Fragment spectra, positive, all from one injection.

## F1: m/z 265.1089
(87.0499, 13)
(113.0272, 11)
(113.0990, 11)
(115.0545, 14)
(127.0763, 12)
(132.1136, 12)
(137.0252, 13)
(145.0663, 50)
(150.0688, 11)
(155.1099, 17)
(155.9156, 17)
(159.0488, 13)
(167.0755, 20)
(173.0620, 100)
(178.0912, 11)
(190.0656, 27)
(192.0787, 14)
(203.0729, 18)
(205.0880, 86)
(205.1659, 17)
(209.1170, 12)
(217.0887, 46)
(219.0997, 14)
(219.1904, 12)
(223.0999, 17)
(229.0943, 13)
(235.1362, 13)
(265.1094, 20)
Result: Ion formula C14H17O5+; adduct and structure open. Confidence 0.96. Observed at 3.6 min.
Peak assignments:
- m/z 265.1094 C14H17O5+ precursor
- m/z 223.0999 C12H15O4+
- m/z 217.0887 C13H13O3+
- m/z 209.1170 C12H17O3+
- m/z 205.0880 C12H13O3+
- m/z 203.0729 C12H11O3+
- m/z 173.0620 C11H9O2+
- m/z 145.0663 C10H9O+
- m/z 137.0252 C7H5O3+
- m/z 127.0763 C7H11O2+
- m/z 115.0545 C9H7+

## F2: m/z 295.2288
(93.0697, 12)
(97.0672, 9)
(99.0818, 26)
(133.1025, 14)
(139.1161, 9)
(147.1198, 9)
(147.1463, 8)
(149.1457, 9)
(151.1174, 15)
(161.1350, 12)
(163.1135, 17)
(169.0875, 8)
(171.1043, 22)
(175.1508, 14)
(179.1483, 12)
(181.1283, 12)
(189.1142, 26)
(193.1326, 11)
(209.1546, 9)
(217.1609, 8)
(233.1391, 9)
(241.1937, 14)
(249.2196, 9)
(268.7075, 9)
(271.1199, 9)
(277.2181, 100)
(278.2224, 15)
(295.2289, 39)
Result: Ion formula C18H31O3+; adduct and structure open. Confidence 0.99. Observed at 4.2 min.
Peak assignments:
- m/z 295.2289 C18H31O3+ precursor
- m/z 277.2181 C18H29O2+
- m/z 217.1609 C15H21O+
- m/z 209.1546 C13H21O2+
- m/z 175.1508 C13H19+
- m/z 171.1043 C9H15O3+
- m/z 169.0875 C9H13O3+
- m/z 163.1135 C11H15O+
- m/z 161.1350 C12H17+
- m/z 147.1198 C11H15+
- m/z 133.1025 C10H13+
- m/z 99.0818 C6H11O+
- m/z 97.0672 C6H9O+
- m/z 93.0697 C7H9+

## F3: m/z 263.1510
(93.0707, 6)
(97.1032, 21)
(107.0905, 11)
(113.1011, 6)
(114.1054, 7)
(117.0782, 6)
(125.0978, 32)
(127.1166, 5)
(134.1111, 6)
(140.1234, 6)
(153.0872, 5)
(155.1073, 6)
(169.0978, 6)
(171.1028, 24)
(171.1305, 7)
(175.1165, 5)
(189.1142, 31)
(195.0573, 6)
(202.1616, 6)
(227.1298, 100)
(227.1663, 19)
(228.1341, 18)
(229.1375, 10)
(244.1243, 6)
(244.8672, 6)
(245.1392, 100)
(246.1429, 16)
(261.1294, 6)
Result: Ion C12H23O6+, likely [M+H]+ of C12H22O6; structure open. Likely class: Hydroxy acids and derivatives. Confidence 0.94. Observed at 3.0 min.
Peak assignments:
- m/z 245.1392 C12H21O5+
- m/z 227.1298 C12H19O4+
- m/z 189.1142 C9H17O4+
- m/z 171.1028 C9H15O3+
- m/z 155.1073 C9H15O2+
- m/z 125.0978 C8H13O+
- m/z 97.1032 C7H13+
- m/z 93.0707 C7H9+

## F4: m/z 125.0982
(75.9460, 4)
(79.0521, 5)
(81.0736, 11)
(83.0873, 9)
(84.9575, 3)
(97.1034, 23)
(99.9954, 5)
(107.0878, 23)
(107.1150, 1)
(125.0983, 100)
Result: Ion formula C8H13O+; adduct and structure open. May be an in-source fragment. Confidence 1.00. Observed at 3.1 min.
Peak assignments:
- m/z 125.0983 C8H13O+ precursor
- m/z 107.0878 C8H11+
- m/z 97.1034 C7H13+
- m/z 83.0873 C6H11+

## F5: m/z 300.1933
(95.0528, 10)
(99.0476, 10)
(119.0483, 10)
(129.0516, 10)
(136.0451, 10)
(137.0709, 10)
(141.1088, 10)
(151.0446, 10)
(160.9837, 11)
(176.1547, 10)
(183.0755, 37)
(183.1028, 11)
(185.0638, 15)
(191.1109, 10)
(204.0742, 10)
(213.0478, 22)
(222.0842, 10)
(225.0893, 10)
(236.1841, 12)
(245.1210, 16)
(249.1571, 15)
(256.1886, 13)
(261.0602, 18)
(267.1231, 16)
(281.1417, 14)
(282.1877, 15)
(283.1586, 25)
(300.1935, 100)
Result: No annotation. Observed at 2.6 min.

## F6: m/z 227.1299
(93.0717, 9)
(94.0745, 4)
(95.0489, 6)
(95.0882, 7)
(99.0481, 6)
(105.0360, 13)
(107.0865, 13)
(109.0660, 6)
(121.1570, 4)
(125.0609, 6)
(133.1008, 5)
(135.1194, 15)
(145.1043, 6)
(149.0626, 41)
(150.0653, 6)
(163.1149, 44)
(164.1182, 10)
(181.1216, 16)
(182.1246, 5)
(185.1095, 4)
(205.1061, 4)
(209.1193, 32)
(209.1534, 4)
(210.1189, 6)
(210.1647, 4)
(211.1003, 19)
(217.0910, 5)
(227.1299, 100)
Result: Ion C12H19O4+, likely [M+H]+ of C12H18O4; structure open. Confidence 0.87. Observed at 3.7 min.
Peak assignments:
- m/z 227.1299 C12H19O4+ precursor
- m/z 211.1003 C11H15O4+
- m/z 209.1193 C12H17O3+
- m/z 163.1149 C11H15O+
- m/z 149.0626 C9H9O2+
- m/z 135.1194 C10H15+
- m/z 133.1008 C10H13+
- m/z 125.0609 C7H9O2+
- m/z 109.0660 C7H9O+
- m/z 107.0865 C8H11+
- m/z 105.0360 C7H5O+
- m/z 95.0489 C6H7O+
- m/z 93.0717 C7H9+

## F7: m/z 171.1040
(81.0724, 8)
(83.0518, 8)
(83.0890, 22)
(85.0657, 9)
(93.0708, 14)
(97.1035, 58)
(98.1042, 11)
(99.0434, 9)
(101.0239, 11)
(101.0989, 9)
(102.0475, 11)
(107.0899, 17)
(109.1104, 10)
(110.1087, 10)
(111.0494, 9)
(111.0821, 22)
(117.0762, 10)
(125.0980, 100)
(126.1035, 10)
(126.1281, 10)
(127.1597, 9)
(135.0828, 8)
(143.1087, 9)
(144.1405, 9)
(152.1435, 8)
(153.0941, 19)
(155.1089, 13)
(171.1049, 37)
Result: Ion formula C9H15O3+; adduct and structure open. Confidence 0.98. Observed at 3.1 min.
Candidates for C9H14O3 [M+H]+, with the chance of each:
- 3-butyl-3-methyloxolane-2,5-dione, CCCCC1(C)CC(=O)OC1=O (5%)
- 3,3,4,4-tetramethyloxane-2,6-dione, CC1(C)CC(=O)OC(=O)C1(C)C (5%)
- 3-methyl-3-propyloxane-2,6-dione, CCCC1(C)CCC(=O)OC1=O (3%)
- not listed (87%)
Peak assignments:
- m/z 171.1049 C9H15O3+ precursor
- m/z 143.1087 C8H15O2+
- m/z 135.0828 C9H11O+
- m/z 125.0980 C8H13O+
- m/z 111.0821 C7H11O+
- m/z 101.0239 C4H5O3+
- m/z 99.0434 C5H7O2+
- m/z 97.1035 C7H13+
- m/z 93.0708 C7H9+
- m/z 85.0657 C5H9O+

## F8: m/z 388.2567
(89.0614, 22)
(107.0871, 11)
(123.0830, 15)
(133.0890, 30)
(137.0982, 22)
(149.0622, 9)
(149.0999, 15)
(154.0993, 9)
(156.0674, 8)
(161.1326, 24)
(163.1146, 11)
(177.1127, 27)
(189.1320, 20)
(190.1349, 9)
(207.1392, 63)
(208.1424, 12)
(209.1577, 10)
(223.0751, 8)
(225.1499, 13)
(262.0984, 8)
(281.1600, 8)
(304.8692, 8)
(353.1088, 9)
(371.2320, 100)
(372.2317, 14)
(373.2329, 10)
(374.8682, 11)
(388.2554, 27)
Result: Ion formula C16H38NO9+; adduct and structure open. Likely class: Organooxygen compounds. Confidence 1.00. Observed at 2.4 min.
Peak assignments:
- m/z 388.2554 C16H38NO9+ precursor
- m/z 371.2320 C16H35O9+
- m/z 225.1499 C13H21O3+
- m/z 209.1577 C13H21O2+
- m/z 207.1392 C13H19O2+
- m/z 177.1127 C8H17O4+
- m/z 163.1146 C11H15O+
- m/z 161.1326 C12H17+
- m/z 156.0674 C7H10NO3+
- m/z 149.0622 C9H9O2+
- m/z 137.0982 C9H13O+
- m/z 123.0830 C8H11O+
- m/z 107.0871 C8H11+
- m/z 89.0614 C4H9O2+

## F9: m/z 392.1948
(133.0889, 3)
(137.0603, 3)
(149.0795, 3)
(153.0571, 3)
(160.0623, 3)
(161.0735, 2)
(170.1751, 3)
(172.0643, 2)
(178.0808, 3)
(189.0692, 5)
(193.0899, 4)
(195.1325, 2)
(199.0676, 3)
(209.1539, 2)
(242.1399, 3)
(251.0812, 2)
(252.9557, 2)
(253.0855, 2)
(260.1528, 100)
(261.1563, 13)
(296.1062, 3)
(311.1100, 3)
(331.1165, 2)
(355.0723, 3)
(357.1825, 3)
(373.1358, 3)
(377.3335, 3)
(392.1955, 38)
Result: Ion C18H26N5O5+, likely [M+H]+ of C18H25N5O5; structure open. Likely class: Purine nucleosides. Confidence 0.92. Observed at 2.9 min.
Candidates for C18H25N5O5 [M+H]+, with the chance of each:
- CCCCCC(O)c1cnc2c3ncn(C4OC(CO)C(O)C4O)c3ncn12 (in silico) (19%)
- CCCCCC(O)C#Cc1nc(N)c2ncn(C3OC(CO)C(O)C3O)c2n1 (12%)
- not listed (69%)
Peak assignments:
- m/z 392.1955 C18H26N5O5+ precursor
- m/z 260.1528 C13H18N5O+
- m/z 189.0692 C10H9N2O2+

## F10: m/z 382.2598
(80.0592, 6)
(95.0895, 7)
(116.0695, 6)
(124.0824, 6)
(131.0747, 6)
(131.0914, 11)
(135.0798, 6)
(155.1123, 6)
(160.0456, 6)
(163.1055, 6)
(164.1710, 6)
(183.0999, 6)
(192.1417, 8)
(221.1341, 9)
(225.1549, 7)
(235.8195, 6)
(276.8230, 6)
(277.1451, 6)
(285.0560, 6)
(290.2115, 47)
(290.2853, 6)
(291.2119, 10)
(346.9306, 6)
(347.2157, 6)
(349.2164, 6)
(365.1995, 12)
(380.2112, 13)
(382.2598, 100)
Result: Not annotated. Observed at 3.6 min.

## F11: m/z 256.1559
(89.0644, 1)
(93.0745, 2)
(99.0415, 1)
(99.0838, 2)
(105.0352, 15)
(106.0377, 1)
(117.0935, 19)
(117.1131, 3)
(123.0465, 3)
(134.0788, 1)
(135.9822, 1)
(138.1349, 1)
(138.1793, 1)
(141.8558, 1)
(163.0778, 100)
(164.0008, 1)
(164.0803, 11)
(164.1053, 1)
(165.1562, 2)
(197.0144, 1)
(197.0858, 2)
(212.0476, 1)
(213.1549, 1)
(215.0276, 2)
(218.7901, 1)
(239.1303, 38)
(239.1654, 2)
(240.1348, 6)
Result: Ion C13H22NO4+, likely [M+NH4]+ of C13H18O4; structure open. Likely class: Benzene and substituted derivatives. Confidence 0.95. Observed at 4.1 min.
Candidates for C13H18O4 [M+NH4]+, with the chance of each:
- 1-(2-hydroxypropoxy)propan-2-yl benzoate, CC(O)COCC(C)OC(=O)c1ccccc1 (28%)
- 1-(1-hydroxypropan-2-yloxy)propan-2-yl benzoate, CC(CO)OCC(C)OC(=O)c1ccccc1 (9%)
- 2-(2-hydroxypropoxy)propyl benzoate, CC(O)COC(C)COC(=O)c1ccccc1 (7%)
- 2-(1-hydroxypropan-2-yloxy)propyl benzoate, CC(CO)OC(C)COC(=O)c1ccccc1 (3%)
- not listed (53%)
Peak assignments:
- m/z 239.1303 C13H19O4+
- m/z 163.0778 C10H11O2+
- m/z 117.0935 C6H13O2+
- m/z 105.0352 C7H5O+

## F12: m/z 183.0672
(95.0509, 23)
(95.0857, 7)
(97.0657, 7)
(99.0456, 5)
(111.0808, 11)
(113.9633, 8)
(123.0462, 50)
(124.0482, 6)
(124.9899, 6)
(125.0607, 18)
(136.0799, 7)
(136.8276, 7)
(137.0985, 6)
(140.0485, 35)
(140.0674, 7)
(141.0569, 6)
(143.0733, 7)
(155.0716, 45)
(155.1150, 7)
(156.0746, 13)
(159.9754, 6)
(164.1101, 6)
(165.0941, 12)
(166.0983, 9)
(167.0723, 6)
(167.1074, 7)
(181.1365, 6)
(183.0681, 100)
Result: Ion formula C9H11O4+; adduct and structure open. Confidence 0.99. Observed at 2.6 min.
Candidates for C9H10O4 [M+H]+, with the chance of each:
- Syringaldehyde, COc1cc(C=O)cc(OC)c1O (28%)
- 2-hydroxy-4,6-dimethoxybenzaldehyde, COc1cc(O)c(C=O)c(OC)c1 (6%)
- 4,5-dihydroxy-2-methoxy-3-methylbenzaldehyde, COc1c(C=O)cc(O)c(O)c1C (5%)
- not listed (61%)
Peak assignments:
- m/z 183.0681 C9H11O4+ precursor
- m/z 155.0716 C8H11O3+
- m/z 141.0569 C7H9O3+
- m/z 125.0607 C7H9O2+
- m/z 123.0462 C7H7O2+
- m/z 111.0808 C7H11O+
- m/z 99.0456 C5H7O2+
- m/z 97.0657 C6H9O+
- m/z 95.0857 C7H11+
- m/z 95.0509 C6H7O+

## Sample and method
Species: Homo sapiens
Mass spectrometer: maXis
Preparation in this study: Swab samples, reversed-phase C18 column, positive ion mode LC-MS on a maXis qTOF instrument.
Method: C18 column, positive mode, maXis
Material: skin swab, chest
Title: Surferbiome Morocco
Accession: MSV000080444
